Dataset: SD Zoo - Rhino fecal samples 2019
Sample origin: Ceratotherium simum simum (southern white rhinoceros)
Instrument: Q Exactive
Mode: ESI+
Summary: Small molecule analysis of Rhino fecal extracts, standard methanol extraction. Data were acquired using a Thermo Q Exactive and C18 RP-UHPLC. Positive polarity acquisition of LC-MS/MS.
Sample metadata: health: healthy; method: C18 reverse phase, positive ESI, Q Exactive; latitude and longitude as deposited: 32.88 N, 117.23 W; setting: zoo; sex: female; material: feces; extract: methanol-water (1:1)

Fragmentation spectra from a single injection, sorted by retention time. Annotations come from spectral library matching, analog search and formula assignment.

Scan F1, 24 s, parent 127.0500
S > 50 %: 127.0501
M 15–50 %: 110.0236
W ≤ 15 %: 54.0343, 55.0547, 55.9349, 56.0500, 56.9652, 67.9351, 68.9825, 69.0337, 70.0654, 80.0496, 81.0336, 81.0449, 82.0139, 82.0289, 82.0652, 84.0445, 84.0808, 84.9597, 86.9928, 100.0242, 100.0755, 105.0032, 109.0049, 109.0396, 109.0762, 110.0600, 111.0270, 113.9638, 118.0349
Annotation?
Formula C5H6N2O2, ion [M+H]+. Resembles Thymine (Cc1cnc(O)nc1O) but not peak for peak; possibly an isomer. Belongs to Diazines.
Fragment ions: 127.0501 precursor; 110.0236 C5H4NO2+; 109.0396 C5H5N2O+; 84.0445 C4H6NO+; 82.0289 C4H4NO+; 81.0449 C4H5N2+; 56.0500 C3H6N+; 54.0343 C3H4N+

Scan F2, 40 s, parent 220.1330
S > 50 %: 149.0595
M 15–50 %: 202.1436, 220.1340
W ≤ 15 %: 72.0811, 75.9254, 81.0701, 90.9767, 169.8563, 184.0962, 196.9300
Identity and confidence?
Likely formula C13H17NO2 ([M+H]+, ion C13H18NO2+).
Fragment ions: 220.1340 precursor; 149.0595 C9H9O2+; 81.0701 C6H9+; 72.0811 C4H10N+
Candidates for C13H17NO2 [M+H]+, with the chance of each: methyl 4-(pyrrolidin-1-ylmethyl)benzoate, COC(=O)c1ccc(CN2CCCC2)cc1, p=0.14; other, p=0.86

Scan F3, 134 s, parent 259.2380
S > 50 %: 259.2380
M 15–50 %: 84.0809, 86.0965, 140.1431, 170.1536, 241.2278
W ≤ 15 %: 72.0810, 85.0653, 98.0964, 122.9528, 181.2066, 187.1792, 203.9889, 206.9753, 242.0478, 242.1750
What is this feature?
Likely formula C14H30N2O2 ([M+H]+, ion C14H31N2O2+).
Fragment ions: 259.2380 precursor; 241.2278 C14H29N2O+; 170.1536 C10H20NO+; 140.1431 C9H18N+; 98.0964 C6H12N+; 86.0965 C5H12N+; 85.0653 C5H9O+; 84.0809 C5H10N+; 72.0810 C4H10N+

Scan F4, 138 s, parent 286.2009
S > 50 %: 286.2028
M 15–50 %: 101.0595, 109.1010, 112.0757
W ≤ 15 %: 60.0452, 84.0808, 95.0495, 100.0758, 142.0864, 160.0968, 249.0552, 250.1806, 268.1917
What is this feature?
Ion formula C15H28NO4+; adduct and structure open.
Fragment ions: 286.2028 precursor; 268.1917 C15H26NO3+; 250.1806 C15H24NO2+; 160.0968 C7H14NO3+; 142.0864 C7H12NO2+; 112.0757 C6H10NO+; 109.1010 C8H13+; 101.0595 C5H9O2+; 100.0758 C5H10NO+; 95.0495 C6H7O+; 84.0808 C5H10N+; 60.0452 C2H6NO+

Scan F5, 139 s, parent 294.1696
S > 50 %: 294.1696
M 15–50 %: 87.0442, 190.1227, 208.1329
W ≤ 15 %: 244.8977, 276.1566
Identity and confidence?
Ion formula C16H24NO4+; adduct and structure open.
Fragment ions: 294.1696 precursor; 208.1329 C12H18NO2+; 190.1227 C12H16NO+; 87.0442 C4H7O2+

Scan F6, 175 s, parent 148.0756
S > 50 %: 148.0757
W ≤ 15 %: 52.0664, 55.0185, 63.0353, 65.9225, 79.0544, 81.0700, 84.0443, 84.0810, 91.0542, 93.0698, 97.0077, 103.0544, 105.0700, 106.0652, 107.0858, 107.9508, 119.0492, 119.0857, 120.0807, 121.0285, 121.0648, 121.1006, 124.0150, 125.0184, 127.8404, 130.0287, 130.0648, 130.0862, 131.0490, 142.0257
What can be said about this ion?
Ion formula C9H10NO+; adduct and structure open.
Fragment ions: 148.0757 precursor; 131.0490 C9H7O+; 130.0648 C9H8N+; 121.0648 C8H9O+; 120.0807 C8H10N+; 119.0492 C8H7O+; 106.0652 C7H8N+; 105.0700 C8H9+; 103.0544 C8H7+; 93.0698 C7H9+; 91.0542 C7H7+; 84.0443 C4H6NO+; 81.0700 C6H9+; 79.0544 C6H7+; 55.0185 C3H3O+
Candidates for C9H9NO [M+H]+, with the chance of each: O=C1CCc2ccccc2N1, p=0.13; 2,3-dihydro-1H-quinolin-4-one, O=C1CCNc2ccccc21, p=0.04; Indole-3-carbinol, OCc1c[nH]c2ccccc12, p=0.04; other, p=0.79

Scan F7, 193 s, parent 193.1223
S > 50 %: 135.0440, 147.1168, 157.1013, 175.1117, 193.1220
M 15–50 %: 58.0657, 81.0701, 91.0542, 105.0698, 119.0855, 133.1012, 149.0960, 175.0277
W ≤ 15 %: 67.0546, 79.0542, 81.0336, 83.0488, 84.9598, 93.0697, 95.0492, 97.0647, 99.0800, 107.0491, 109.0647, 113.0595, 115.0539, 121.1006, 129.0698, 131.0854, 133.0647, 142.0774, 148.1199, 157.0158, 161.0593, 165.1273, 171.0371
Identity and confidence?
Ion formula C12H17O2+; adduct and structure open.
Fragment ions: 193.1220 precursor; 175.1117 C12H15O+; 165.1273 C11H17O+; 157.1013 C12H13+; 149.0960 C10H13O+; 147.1168 C11H15+; 135.0440 C8H7O2+; 133.1012 C10H13+; 133.0647 C9H9O+; 131.0854 C10H11+; 129.0698 C10H9+; 121.1006 C9H13+; 119.0855 C9H11+; 115.0539 C9H7+; 113.0595 C6H9O2+; 109.0647 C7H9O+; 107.0491 C7H7O+; 105.0698 C8H9+; 99.0800 C6H11O+; 97.0647 C6H9O+; 95.0492 C6H7O+; 93.0697 C7H9+; 91.0542 C7H7+; 83.0488 C5H7O+; 81.0701 C6H9+; 81.0336 C5H5O+; 79.0542 C6H7+; 67.0546 C5H7+

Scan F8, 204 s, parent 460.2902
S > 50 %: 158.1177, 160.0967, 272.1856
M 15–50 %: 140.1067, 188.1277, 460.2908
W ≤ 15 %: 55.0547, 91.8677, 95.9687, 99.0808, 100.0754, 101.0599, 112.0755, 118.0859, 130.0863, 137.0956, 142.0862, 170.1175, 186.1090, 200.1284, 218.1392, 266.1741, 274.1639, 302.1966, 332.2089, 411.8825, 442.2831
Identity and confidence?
Best ion formula, uncertain: C23H42NO8+.
Fragment ions: 460.2908 precursor; 302.1966 C15H28NO5+; 274.1639 C13H24NO5+; 272.1856 C14H26NO4+; 266.1741 C15H24NO3+; 218.1392 C10H20NO4+; 200.1284 C10H18NO3+; 188.1277 C9H18NO3+; 170.1175 C9H16NO2+; 160.0967 C7H14NO3+; 158.1177 C8H16NO2+; 142.0862 C7H12NO2+; 140.1067 C8H14NO+; 137.0956 C9H13O+; 130.0863 C6H12NO2+; 118.0859 C5H12NO2+; 112.0755 C6H10NO+; 101.0599 C5H9O2+; 100.0754 C5H10NO+; 99.0808 C6H11O+; 55.0547 C4H7+

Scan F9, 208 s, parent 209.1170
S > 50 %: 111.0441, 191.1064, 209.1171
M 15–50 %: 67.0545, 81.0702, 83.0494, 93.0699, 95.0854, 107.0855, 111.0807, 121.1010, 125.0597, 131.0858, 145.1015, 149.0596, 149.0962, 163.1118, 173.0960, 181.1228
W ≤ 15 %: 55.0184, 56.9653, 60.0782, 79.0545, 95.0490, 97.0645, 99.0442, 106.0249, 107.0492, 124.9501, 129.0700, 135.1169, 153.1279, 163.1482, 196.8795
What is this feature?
Ion formula C12H17O3+; adduct and structure open.
Fragment ions: 209.1171 precursor; 191.1064 C12H15O2+; 181.1228 C11H17O2+; 173.0960 C12H13O+; 163.1118 C11H15O+; 153.1279 C10H17O+; 149.0962 C10H13O+; 149.0596 C9H9O2+; 145.1015 C11H13+; 135.1169 C10H15+; 131.0858 C10H11+; 129.0700 C10H9+; 125.0597 C7H9O2+; 121.1010 C9H13+; 111.0807 C7H11O+; 111.0441 C6H7O2+; 107.0855 C8H11+; 107.0492 C7H7O+; 99.0442 C5H7O2+; 97.0645 C6H9O+; 95.0854 C7H11+; 95.0490 C6H7O+; 93.0699 C7H9+; 83.0494 C5H7O+; 81.0702 C6H9+; 79.0545 C6H7+; 67.0545 C5H7+; 55.0184 C3H3O+

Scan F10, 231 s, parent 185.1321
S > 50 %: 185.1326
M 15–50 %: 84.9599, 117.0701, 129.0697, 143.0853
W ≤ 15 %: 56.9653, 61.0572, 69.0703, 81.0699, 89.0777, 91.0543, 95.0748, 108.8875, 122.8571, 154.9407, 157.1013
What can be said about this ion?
Ion formula C14H17+; adduct and structure open.
Fragment ions: 185.1326 precursor; 157.1013 C12H13+; 143.0853 C11H11+; 129.0697 C10H9+; 117.0701 C9H9+; 91.0543 C7H7+; 81.0699 C6H9+; 69.0703 C5H9+

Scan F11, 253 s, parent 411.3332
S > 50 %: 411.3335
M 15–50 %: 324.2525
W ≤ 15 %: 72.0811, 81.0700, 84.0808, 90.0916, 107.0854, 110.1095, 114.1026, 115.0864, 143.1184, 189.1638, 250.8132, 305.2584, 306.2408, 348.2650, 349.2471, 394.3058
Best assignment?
Likely formula C22H42N4O3 ([M+H]+, ion C22H43N4O3+).
Fragment ions: 411.3335 precursor; 394.3058 C22H40N3O3+; 348.2650 C20H34N3O2+; 324.2525 C19H34NO3+; 306.2408 C17H30N4O+•; 305.2584 C19H33N2O+; 189.1638 C14H21+; 143.1184 C7H15N2O+; 115.0864 C5H11N2O+; 114.1026 C5H12N3+; 107.0854 C8H11+; 90.0916 C4H12NO+; 84.0808 C5H10N+; 81.0700 C6H9+; 72.0811 C4H10N+

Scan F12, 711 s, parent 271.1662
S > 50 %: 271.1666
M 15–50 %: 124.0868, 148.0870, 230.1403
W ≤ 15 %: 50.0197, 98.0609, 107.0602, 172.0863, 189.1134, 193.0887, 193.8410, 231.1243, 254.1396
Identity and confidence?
Best ion formula, uncertain: C14H19N6+.
Fragment ions: 271.1666 precursor; 254.1396 C14H16N5+; 230.1403 C12H16N5+; 189.1134 C10H13N4+; 172.0863 C10H10N3+; 148.0870 C8H10N3+; 124.0868 C6H10N3+; 107.0602 C6H7N2+
